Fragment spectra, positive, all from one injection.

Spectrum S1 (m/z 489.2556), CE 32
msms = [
    (84.0443,10,"C4H6NO+"),
    (86.0964,78,"C5H12N+"),
    (88.0387,6,"C3H6NO2+"),
    (102.0547,10,"C4H8NO2+"),
    (110.0710,10,"C5H8N3+"),
    (129.1024,5,"C6H13N2O+"),
    (132.1015,3),
    (172.0593,4),
    (181.0604,16,"C8H9N2O3+"),
    (199.0719,9,"C8H11N2O4+"),
    (217.0819,48,"C8H13N2O5+"),
    (245.0768,100,"C9H13N2O6+"),
    (245.1864,35,"C12H25N2O3+"),
    (358.1604,19,"C15H24N3O7+")
]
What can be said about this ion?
C21H37N4O9+; most likely C21H36N4O9 as [M+H]+. No structure assigned. Class: Polypeptides. Confidence 1.00. RT = 464 s

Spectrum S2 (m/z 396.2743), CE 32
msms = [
    (81.0701,3,"C6H9+"),
    (99.0601,1),
    (99.0795,1),
    (151.0993,1),
    (152.1064,2,"C9H14NO+"),
    (153.1128,1),
    (248.1658,1),
    (262.1794,1,"C16H24NO2+"),
    (266.1746,3,"C15H24NO3+"),
    (279.1789,1),
    (280.1900,15,"C16H26NO3+"),
    (336.2186,1),
    (378.2633,5,"C22H36NO4+"),
    (396.2740,100,"precursor")
]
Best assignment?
Ion formula probably C22H38NO5+. Confidence 0.66. RT = 458 s

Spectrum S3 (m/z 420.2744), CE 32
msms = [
    (70.0653,15,"C4H8N+"),
    (110.0715,1),
    (138.0912,8,"C8H12NO+"),
    (139.0990,3),
    (152.1074,13,"C9H14NO+"),
    (176.1087,1),
    (178.1226,3,"C11H16NO+"),
    (192.1391,3,"C12H18NO+"),
    (290.1746,1,"C17H24NO3+"),
    (293.0486,2),
    (315.1952,3,"C20H27O3+"),
    (333.2057,2,"C20H29O4+"),
    (402.2654,3,"C24H36NO4+"),
    (420.2744,100,"precursor")
]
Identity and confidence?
Ion formula probably C24H38NO5+. Confidence 0.83. RT = 476 s

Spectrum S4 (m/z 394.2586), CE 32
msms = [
    (69.0698,1,"C5H9+"),
    (81.0703,4,"C6H9+"),
    (99.0810,2,"C6H11O+"),
    (138.0926,3),
    (139.0988,2),
    (151.0997,6,"C9H13NO+•"),
    (152.1075,6,"C9H14NO+"),
    (199.0199,2),
    (218.0496,2),
    (278.1748,13,"C16H24NO3+"),
    (280.1933,4),
    (302.8163,2),
    (376.2479,5,"C22H34NO4+"),
    (394.2592,100,"precursor")
]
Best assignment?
Composition C22H36NO5+; not identified further. Confidence 0.99. RT = 468 s

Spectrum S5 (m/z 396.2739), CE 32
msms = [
    (81.0699,8,"C6H9+"),
    (99.0799,3,"C6H11O+"),
    (152.1072,1),
    (262.1792,3),
    (266.1741,2),
    (280.1907,40,"C16H26NO3+"),
    (378.2636,5,"C22H36NO4+"),
    (396.2745,100,"precursor")
]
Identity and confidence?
Ion formula probably C22H38NO5+. Confidence 0.66. RT = 468 s

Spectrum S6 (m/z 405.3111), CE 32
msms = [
    (64.9112,3),
    (70.0658,3,"C4H8N+"),
    (72.0807,9,"C4H10N+"),
    (334.2374,32,"C20H32NO3+"),
    (388.2853,31,"C24H38NO3+"),
    (405.3115,100,"precursor")
]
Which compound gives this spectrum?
Composition C24H41N2O3+; not identified further. Confidence 0.98. RT = 464 s

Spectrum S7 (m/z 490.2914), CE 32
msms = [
    (86.0968,28,"C5H12N+"),
    (87.0562,6,"C3H7N2O+"),
    (95.0606,14,"C5H7N2+"),
    (110.0714,41,"C5H8N3+"),
    (122.0723,10),
    (129.1031,8,"C6H13N2O+"),
    (136.0765,17,"C8H10NO+"),
    (138.1029,20,"C7H12N3+"),
    (156.0798,7),
    (165.0559,7),
    (318.2127,12),
    (428.2932,8),
    (446.3015,100,"C25H40N3O4+"),
    (490.2903,80,"precursor")
]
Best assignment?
Composition C26H40N3O6+; not identified further. This ion alone may not settle the call. Confidence 0.94. RT = 473 s

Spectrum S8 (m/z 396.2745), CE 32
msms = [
    (69.0705,1,"C5H9+"),
    (83.0862,1,"C6H11+"),
    (93.0702,2,"C7H9+"),
    (99.0619,1),
    (111.0807,1,"C7H11O+"),
    (153.1138,1),
    (254.1739,2),
    (266.1753,3,"C15H24NO3+"),
    (268.1909,3,"C15H26NO3+"),
    (280.1924,1),
    (336.2204,1),
    (378.1640,1),
    (378.2643,4,"C22H36NO4+"),
    (396.2745,100,"precursor")
]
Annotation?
Composition C22H38NO5+; not identified further. Confidence 0.99. RT = 477 s

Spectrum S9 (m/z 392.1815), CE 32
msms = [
    (70.0651,7,"C4H8N+"),
    (116.0706,62,"C5H10NO2+"),
    (120.0609,4),
    (120.0809,100,"C8H10N+"),
    (149.0230,10,"C8H5O3+"),
    (263.1384,30,"C14H19N2O3+"),
    (277.1180,23,"C14H17N2O4+"),
    (278.1757,3),
    (346.2391,7),
    (364.2449,3),
    (374.2281,4)
]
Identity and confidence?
C19H26N3O6+; most likely C19H25N3O6 as [M+H]+. No structure assigned. Class: Carboxylic acids and derivatives. Confidence 0.98. RT = 452 s.
Ranked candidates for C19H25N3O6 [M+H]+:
  NC(CCC(=O)NC(Cc1ccccc1)C(=O)N1CCCC1C(=O)O)C(=O)O (in silico) 0.20
  none of these 0.80

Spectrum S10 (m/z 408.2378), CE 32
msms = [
    (69.0701,2,"C5H9+"),
    (81.0699,8,"C6H9+"),
    (99.0799,4,"C6H11O+"),
    (120.0808,2,"C8H10N+"),
    (152.0703,3,"C8H10NO2+"),
    (165.0789,9,"C9H11NO2+•"),
    (166.0869,9,"C9H12NO2+"),
    (190.0864,2,"C11H12NO2+"),
    (246.1507,2),
    (278.1389,3,"C15H20NO4+"),
    (292.1542,30,"C16H22NO4+"),
    (294.1676,2),
    (390.2292,8,"C22H32NO5+"),
    (408.2380,100,"precursor")
]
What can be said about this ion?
Composition C22H34NO6+; not identified further. Confidence 0.99. RT = 465 s

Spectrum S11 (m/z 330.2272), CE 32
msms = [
    (53.0016,3,"C3HO+"),
    (59.8985,3),
    (60.0809,7,"C3H10N+"),
    (67.0542,5,"C5H7+"),
    (85.0285,55,"C4H5O2+"),
    (109.1019,7,"C8H13+"),
    (133.1008,7,"C10H13+"),
    (151.1117,11,"C10H15O+"),
    (169.1230,5,"C10H17O2+"),
    (253.1458,6),
    (330.2288,100,"precursor")
]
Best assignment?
Lipid: CAR 10:1;O (C17H31NO5, [M+H]+). RT = 465 s

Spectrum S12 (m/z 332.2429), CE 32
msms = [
    (60.0810,8,"C3H10N+"),
    (85.0285,82,"C4H5O2+"),
    (135.1167,5,"C10H15+"),
    (144.1023,3,"C7H14NO2+"),
    (153.1279,9,"C10H17O+"),
    (255.1593,24,"C14H23O4+"),
    (332.2432,100,"precursor")
]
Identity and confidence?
acylcarnitine; CAR 10:0;O; C17H33NO5; [M+H]+. RT = 482 s

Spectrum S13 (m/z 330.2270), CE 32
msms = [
    (60.0812,8,"C3H10N+"),
    (79.8843,5),
    (85.0284,70,"C4H5O2+"),
    (109.1018,10,"C8H13+"),
    (130.0672,8),
    (133.1020,13,"C10H13+"),
    (151.1123,8,"C10H15O+"),
    (171.1893,5),
    (186.0515,5),
    (253.1454,10),
    (297.8707,7),
    (330.2314,100,"precursor")
]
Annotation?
Level 3: CAR 10:1;O | C17H31NO5 | [M+H]+. Only the carbons, unsaturation and extra oxygens of the chain are known. RT = 455 s

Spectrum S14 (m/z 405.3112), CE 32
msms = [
    (72.0809,11,"C4H10N+"),
    (100.9346,2),
    (132.8597,2),
    (302.7906,3),
    (334.2384,32,"C20H32NO3+"),
    (387.1761,4),
    (388.2836,29,"C24H38NO3+"),
    (405.3098,100,"precursor")
]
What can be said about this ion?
Composition C24H41N2O3+; not identified further. Confidence 0.98. RT = 457 s

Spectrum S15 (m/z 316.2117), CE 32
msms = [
    (60.0811,6,"C3H10N+"),
    (85.0282,6,"C4H5O2+"),
    (95.0856,51,"C7H11+"),
    (113.0962,48,"C7H13O+"),
    (144.1028,2,"C7H14NO2+"),
    (145.0493,4,"C6H9O4+"),
    (173.1189,2),
    (257.1392,9,"C13H21O5+"),
    (316.2119,100,"precursor")
]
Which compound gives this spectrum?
C16H30NO5+; most likely C16H29NO5 as [M+H]+. No structure assigned. Confidence 0.90. RT = 457 s

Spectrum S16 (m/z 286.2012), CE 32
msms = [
    (60.0810,5,"C3H10N+"),
    (85.0285,83,"C4H5O2+"),
    (97.1010,8,"C7H13+"),
    (125.0959,8,"C8H13O+"),
    (227.1286,25,"C12H19O4+"),
    (286.2019,100,"precursor")
]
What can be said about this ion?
Lipid: CAR 8:1 (C15H27NO4, [M+H]+). RT = 478 s

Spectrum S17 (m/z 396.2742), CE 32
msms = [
    (81.0701,2,"C6H9+"),
    (99.0596,1),
    (99.0789,1),
    (138.0914,1,"C8H12NO+"),
    (152.1064,1,"C9H14NO+"),
    (153.1153,1),
    (248.1641,1,"C15H22NO2+"),
    (262.1802,1,"C16H24NO2+"),
    (266.1746,4,"C15H24NO3+"),
    (280.1907,13,"C16H26NO3+"),
    (336.2196,1),
    (360.2533,1,"C22H34NO3+"),
    (378.2640,7,"C22H36NO4+"),
    (396.2744,100,"precursor")
]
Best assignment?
Ion formula probably C22H38NO5+. Confidence 0.66. RT = 453 s

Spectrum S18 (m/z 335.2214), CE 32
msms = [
    (81.0701,28,"C6H9+"),
    (159.0920,49),
    (249.0965,34),
    (267.1086,43),
    (299.2006,100,"C20H27O2+"),
    (317.2108,92,"C20H29O3+")
]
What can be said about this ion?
Composition C20H31O4+; not identified further. Confidence 0.99. RT = 476 s

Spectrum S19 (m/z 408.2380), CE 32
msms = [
    (81.0700,18,"C6H9+"),
    (99.0803,8,"C6H11O+"),
    (120.0808,5,"C8H10N+"),
    (164.0712,3),
    (165.0785,21,"C9H11NO2+•"),
    (166.0863,7,"C9H12NO2+"),
    (190.0859,4,"C11H12NO2+"),
    (246.1496,5,"C15H20NO2+"),
    (274.1431,5,"C16H20NO3+"),
    (292.1542,77,"C16H22NO4+"),
    (390.2263,9,"C22H32NO5+"),
    (408.2378,100,"precursor")
]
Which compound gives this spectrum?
Composition C22H34NO6+; not identified further. Confidence 0.99. RT = 460 s

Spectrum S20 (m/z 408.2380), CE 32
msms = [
    (81.0697,8,"C6H9+"),
    (99.0803,4,"C6H11O+"),
    (120.0807,2,"C8H10N+"),
    (152.0713,3,"C8H10NO2+"),
    (165.0783,9,"C9H11NO2+•"),
    (166.0862,8,"C9H12NO2+"),
    (190.0868,2,"C11H12NO2+"),
    (246.1491,2,"C15H20NO2+"),
    (274.1458,2),
    (278.1383,2,"C15H20NO4+"),
    (292.1544,29,"C16H22NO4+"),
    (294.1711,2,"C16H24NO4+"),
    (390.2264,9,"C22H32NO5+"),
    (408.2375,100,"precursor")
]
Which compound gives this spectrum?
Composition C22H34NO6+; not identified further. Confidence 0.99. RT = 469 s

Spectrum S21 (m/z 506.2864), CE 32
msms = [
    (69.0698,3),
    (81.0699,6,"C6H9+"),
    (84.0442,3),
    (95.0605,3),
    (105.0693,4),
    (110.0714,39,"C5H8N3+"),
    (136.0892,5),
    (156.0770,29,"C6H10N3O2+"),
    (442.2703,30,"C25H36N3O4+"),
    (444.2905,5),
    (460.2822,4),
    (470.2655,4),
    (488.2755,100,"C26H38N3O6+"),
    (506.2862,85,"precursor")
]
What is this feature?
C26H40N3O7+; most likely C26H39N3O7 as [M+H]+. No structure assigned. Confidence 0.80. RT = 458 s

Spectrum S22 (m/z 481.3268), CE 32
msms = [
    (81.0700,24,"C6H9+"),
    (84.0807,100,"C5H10N+"),
    (86.0965,19,"C5H12N+"),
    (93.0702,15,"C7H9+"),
    (112.1122,19,"C7H14N+"),
    (121.1016,15,"C9H13+"),
    (140.0705,68,"C7H10NO2+"),
    (155.1181,14,"C8H15N2O+"),
    (181.0960,21),
    (201.1253,17),
    (420.3105,14,"C25H42NO4+"),
    (437.3363,22,"C25H45N2O4+"),
    (463.3203,25),
    (464.3003,55,"C26H42NO6+")
]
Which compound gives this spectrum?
Ion formula probably C26H45N2O6+. Confidence 0.76. RT = 467 s

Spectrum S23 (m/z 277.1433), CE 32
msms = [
    (151.0766,8),
    (159.0809,22,"C11H11O+"),
    (190.8738,11),
    (199.1133,10),
    (201.0927,20),
    (208.8820,19),
    (217.1211,30),
    (218.8705,10),
    (231.1401,9),
    (235.1735,12),
    (236.8821,10),
    (241.1225,18,"C16H17O2+"),
    (259.1331,100,"C16H19O3+"),
    (277.1404,12,"precursor")
]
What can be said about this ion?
Composition C16H21O4+; not identified further. This ion alone may not settle the call. Confidence 0.91. RT = 482 s

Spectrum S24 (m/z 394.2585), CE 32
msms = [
    (81.0699,6,"C6H9+"),
    (99.0808,2,"C6H11O+"),
    (107.0732,5,"C7H9N+•"),
    (108.0807,1,"C7H10N+"),
    (114.0553,3,"C5H8NO2+"),
    (120.0804,1,"C8H10N+"),
    (138.0915,4,"C8H12NO+"),
    (150.0912,3,"C9H12NO+"),
    (151.0993,14,"C9H13NO+•"),
    (152.1071,7,"C9H14NO+"),
    (278.1749,25,"C16H24NO3+"),
    (280.1906,1,"C16H26NO3+"),
    (376.2499,4,"C22H34NO4+"),
    (394.2587,100,"precursor")
]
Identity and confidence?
Composition C22H36NO5+; not identified further. Confidence 0.99. RT = 454 s

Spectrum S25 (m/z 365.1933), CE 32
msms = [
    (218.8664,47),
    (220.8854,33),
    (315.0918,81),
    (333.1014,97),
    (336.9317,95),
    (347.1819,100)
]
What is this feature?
No confident match or formula. RT = 479 s

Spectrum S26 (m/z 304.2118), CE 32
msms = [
    (60.0810,9,"C3H10N+"),
    (85.0284,94,"C4H5O2+"),
    (97.1012,4),
    (103.0391,5,"C4H7O3+"),
    (125.0962,8,"C8H13O+"),
    (144.1021,5,"C7H14NO2+"),
    (145.0496,14,"C6H9O4+"),
    (227.1277,6,"C12H19O4+"),
    (245.1384,6,"C12H21O5+"),
    (304.2117,100,"precursor")
]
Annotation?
Level 3: CAR 8:0;O | C15H29NO5 | [M+H]+. The places of the oxygens and of any double bond are not determined. RT = 456 s

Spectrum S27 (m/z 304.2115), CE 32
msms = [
    (60.0809,6,"C3H10N+"),
    (85.0285,71,"C4H5O2+"),
    (97.1008,3,"C7H13+"),
    (103.0385,2),
    (125.0960,5,"C8H13O+"),
    (144.1026,3,"C7H14NO2+"),
    (145.0500,12,"C6H9O4+"),
    (227.1273,6,"C12H19O4+"),
    (245.1379,5,"C12H21O5+"),
    (304.2121,100,"precursor")
]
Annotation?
[M+H]+ of CAR 8:0;O, C15H29NO5 (rule-based lipid annotation). RT = 460 s

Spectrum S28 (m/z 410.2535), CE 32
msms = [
    (81.0700,15,"C6H9+"),
    (99.0805,6,"C6H11O+"),
    (219.1383,4,"C14H19O2+"),
    (230.1546,2,"C15H20NO+"),
    (248.1644,13,"C15H22NO2+"),
    (276.1607,6),
    (294.1698,56,"C16H24NO4+"),
    (294.2455,2),
    (313.1049,3),
    (378.1347,7),
    (378.2626,3),
    (392.2435,7,"C22H34NO5+"),
    (396.1444,6),
    (410.2536,100,"precursor")
]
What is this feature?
Composition C22H36NO6+; not identified further. Confidence 0.99. RT = 476 s

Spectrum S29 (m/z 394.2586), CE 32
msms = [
    (81.0700,7,"C6H9+"),
    (99.0804,3,"C6H11O+"),
    (107.0728,4,"C7H9N+•"),
    (108.0808,1,"C7H10N+"),
    (138.0919,3,"C8H12NO+"),
    (139.1001,1),
    (150.0920,2,"C9H12NO+"),
    (151.0993,12,"C9H13NO+•"),
    (152.1071,6,"C9H14NO+"),
    (278.1052,1),
    (278.1750,27,"C16H24NO3+"),
    (280.1918,2,"C16H26NO3+"),
    (376.2489,4,"C22H34NO4+"),
    (394.2587,100,"precursor")
]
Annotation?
Composition C22H36NO5+; not identified further. Confidence 0.99. RT = 463 s

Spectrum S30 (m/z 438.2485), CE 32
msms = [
    (81.0700,18,"C6H9+"),
    (99.0805,7,"C6H11O+"),
    (107.0729,11,"C7H9N+•"),
    (110.0714,3),
    (132.0805,3,"C9H10N+"),
    (150.0913,3,"C9H12NO+"),
    (195.0885,11,"C10H13NO3+•"),
    (196.0973,5,"C10H14NO3+"),
    (233.1411,4),
    (276.1587,7,"C16H22NO3+"),
    (304.1554,3,"C17H22NO4+"),
    (322.1646,58,"C17H24NO5+"),
    (420.2406,5),
    (438.2490,100,"precursor")
]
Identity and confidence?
Ion formula probably C23H36NO7+. Confidence 0.51. RT = 478 s

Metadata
Organism: Homo sapiens
MS platform: Thermo Q Exactive HF-X Orbitrap
Sample metadata: clinical group: normal semen quality; material: seminal plasma; birth outcome: Not-live birth; seminal quality: NSQ; chromatography: Reversed phase; Acquity UPLC HSS T3 C18 (100 x 2.1mm, 1.8um)
Title: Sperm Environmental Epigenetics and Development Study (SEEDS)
